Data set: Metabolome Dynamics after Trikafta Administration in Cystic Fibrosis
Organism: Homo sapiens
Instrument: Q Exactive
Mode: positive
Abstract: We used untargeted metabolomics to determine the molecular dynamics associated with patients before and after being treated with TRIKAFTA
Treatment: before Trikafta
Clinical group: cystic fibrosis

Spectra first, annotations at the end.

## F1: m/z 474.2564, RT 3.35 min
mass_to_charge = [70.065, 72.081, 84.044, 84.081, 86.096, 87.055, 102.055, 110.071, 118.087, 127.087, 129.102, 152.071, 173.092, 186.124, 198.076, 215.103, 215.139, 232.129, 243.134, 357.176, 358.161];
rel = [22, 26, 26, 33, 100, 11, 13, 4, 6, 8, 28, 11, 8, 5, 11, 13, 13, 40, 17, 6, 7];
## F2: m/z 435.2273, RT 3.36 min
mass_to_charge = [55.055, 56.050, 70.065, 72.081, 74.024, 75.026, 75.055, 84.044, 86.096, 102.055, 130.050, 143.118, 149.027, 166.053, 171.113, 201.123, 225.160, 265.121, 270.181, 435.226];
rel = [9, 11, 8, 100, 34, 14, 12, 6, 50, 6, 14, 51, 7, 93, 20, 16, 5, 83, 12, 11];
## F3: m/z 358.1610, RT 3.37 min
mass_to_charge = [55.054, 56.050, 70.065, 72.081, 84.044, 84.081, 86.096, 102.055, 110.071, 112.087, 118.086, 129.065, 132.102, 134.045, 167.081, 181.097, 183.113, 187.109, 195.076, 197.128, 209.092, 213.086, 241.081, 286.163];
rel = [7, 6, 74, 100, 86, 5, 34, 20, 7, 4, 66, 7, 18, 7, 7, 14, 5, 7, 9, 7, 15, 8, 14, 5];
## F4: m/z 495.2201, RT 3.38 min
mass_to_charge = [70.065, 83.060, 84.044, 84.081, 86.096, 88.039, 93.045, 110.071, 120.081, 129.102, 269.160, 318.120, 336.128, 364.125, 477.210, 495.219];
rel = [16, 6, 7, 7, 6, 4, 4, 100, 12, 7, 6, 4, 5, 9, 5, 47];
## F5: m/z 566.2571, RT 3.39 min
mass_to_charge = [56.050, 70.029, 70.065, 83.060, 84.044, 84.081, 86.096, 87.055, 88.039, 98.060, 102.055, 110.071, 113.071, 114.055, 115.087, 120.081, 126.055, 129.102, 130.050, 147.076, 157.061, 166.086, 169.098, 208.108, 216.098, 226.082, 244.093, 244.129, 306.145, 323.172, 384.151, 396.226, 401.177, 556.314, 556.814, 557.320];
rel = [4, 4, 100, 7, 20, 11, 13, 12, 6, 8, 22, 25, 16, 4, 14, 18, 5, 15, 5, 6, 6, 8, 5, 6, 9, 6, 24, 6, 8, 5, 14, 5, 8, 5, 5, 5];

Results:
F1 (474.2564): C20H36N5O8+; most likely C20H35N5O8 as [M+H]+. No structure assigned.
Ranked candidates for C20H35N5O8 [M+H]+: CC(C)CC(N)C(=O)NC(CCC(=O)O)C(=O)NC(CC(N)=O)C(=O)NC(C(=O)O)C(C)C (in silico) 12% | something else 88%
Assigned peaks: m/z 70.065 C4H8N+ | m/z 72.081 C4H10N+ | m/z 84.044 C4H6NO+ | m/z 84.081 C5H10N+ | m/z 86.096 C5H12N+ | m/z 87.055 C3H7N2O+ | m/z 102.055 C4H8NO2+ | m/z 110.071 C5H8N3+ | m/z 118.087 C5H12NO2+ | m/z 127.087 C6H11N2O+ | m/z 129.102 C6H13N2O+ | m/z 152.071 C8H10NO2+ | m/z 173.092 C7H13N2O3+ | m/z 186.124 C8H16N3O2+ | m/z 198.076 C9H12NO4+ | m/z 215.103 C9H15N2O4+ | m/z 215.139 C10H19N2O3+ | m/z 232.129 C9H18N3O4+ | m/z 243.134 C11H19N2O4+ | m/z 357.176 C15H25N4O6+ | m/z 358.161 C15H24N3O7+
F2 (435.2273): C18H35N4O6S+; most likely C18H34N4O6S as [M+H]+. No structure assigned.
Ranked candidates for C18H34N4O6S [M+H]+: CCC(C)C(NC(=O)CN)C(=O)NC(C(=O)NC(CCS(C)=O)C(=O)O)C(C)C (in silico) 7% | CC(C)CC(NC(=O)CN)C(=O)NC(C(=O)NC(CCS(C)=O)C(=O)O)C(C)C (in silico) 3% | something else 90%
Assigned peaks: m/z 55.055 C4H7+ | m/z 56.050 C3H6N+ | m/z 70.065 C4H8N+ | m/z 72.081 C4H10N+ | m/z 74.024 C2H4NO2+ | m/z 75.055 C2H7N2O+ | m/z 84.044 C4H6NO+ | m/z 86.096 C5H12N+ | m/z 102.055 C4H8NO2+ | m/z 130.050 C5H8NO3+ | m/z 143.118 C7H15N2O+ | m/z 149.027 C5H9O3S+ | m/z 166.053 C5H12NO3S+ | m/z 171.113 C8H15N2O2+ | m/z 201.123 C9H17N2O3+ | m/z 225.160 C12H21N2O2+ | m/z 265.121 C10H21N2O4S+ | m/z 270.181 C13H24N3O3+ | m/z 435.226 precursor
F3 (358.1610): Ion formula C15H24N3O7+; adduct and structure open.
Assigned peaks: m/z 55.054 C4H7+ | m/z 56.050 C3H6N+ | m/z 70.065 C4H8N+ | m/z 72.081 C4H10N+ | m/z 84.044 C4H6NO+ | m/z 84.081 C5H10N+ | m/z 86.096 C5H12N+ | m/z 102.055 C4H8NO2+ | m/z 110.071 C5H8N3+ | m/z 112.087 C5H10N3+ | m/z 118.086 C5H12NO2+ | m/z 129.065 C5H9N2O2+ | m/z 132.102 C6H14NO2+ | m/z 134.045 C4H8NO4+ | m/z 167.081 C8H11N2O2+ | m/z 181.097 C9H13N2O2+ | m/z 183.113 C9H15N2O2+ | m/z 195.076 C9H11N2O3+ | m/z 197.128 C10H17N2O2+ | m/z 209.092 C10H13N2O3+ | m/z 213.086 C9H13N2O4+ | m/z 241.081 C10H13N2O5+
F4 (495.2201): Ion formula C21H31N6O8+; adduct and structure open. Estimated probability 0.97.
Assigned peaks: m/z 70.065 C4H8N+ | m/z 83.060 C4H7N2+ | m/z 84.044 C4H6NO+ | m/z 84.081 C5H10N+ | m/z 86.096 C5H12N+ | m/z 88.039 C3H6NO2+ | m/z 93.045 C5H5N2+ | m/z 110.071 C5H8N3+ | m/z 120.081 C8H10N+ | m/z 129.102 C6H13N2O+ | m/z 318.120 C14H16N5O4+ | m/z 364.125 C15H18N5O6+ | m/z 477.210 C21H29N6O7+ loss of H2O | m/z 495.219 precursor
F5 (566.2571): C24H36N7O9+; most likely C24H35N7O9 as [M+H]+. No structure assigned.
Ranked candidates for C24H35N7O9 [M+H]+: NC(=O)CC(N)C(=O)NC(CCC(=O)O)C(=O)NC(CCCNC(N)=O)C(=O)NC(Cc1ccccc1)C(=O)O (in silico) 23% | something else 77%
Assigned peaks: m/z 56.050 C3H6N+ | m/z 70.029 C3H4NO+ | m/z 70.065 C4H8N+ | m/z 83.060 C4H7N2+ | m/z 84.044 C4H6NO+ | m/z 84.081 C5H10N+ | m/z 86.096 C5H12N+ | m/z 87.055 C3H7N2O+ | m/z 88.039 C3H6NO2+ | m/z 98.060 C5H8NO+ | m/z 102.055 C4H8NO2+ | m/z 110.071 C5H8N3+ | m/z 113.071 C5H9N2O+ | m/z 114.055 C5H8NO2+ | m/z 115.087 C5H11N2O+ | m/z 120.081 C8H10N+ | m/z 126.055 C6H8NO2+ | m/z 129.102 C6H13N2O+ | m/z 130.050 C5H8NO3+ | m/z 147.076 C5H11N2O3+ | m/z 157.061 C6H9N2O3+ | m/z 166.086 C9H12NO2+ | m/z 169.098 C8H13N2O2+ | m/z 208.108 C10H14N3O2+ | m/z 216.098 C8H14N3O4+ | m/z 226.082 C9H12N3O4+ | m/z 244.093 C9H14N3O5+ | m/z 244.129 C10H18N3O4+ | m/z 306.145 C15H20N3O4+ | m/z 323.172 C15H23N4O4+ | m/z 384.151 C15H22N5O7+ | m/z 401.177 C15H25N6O7+
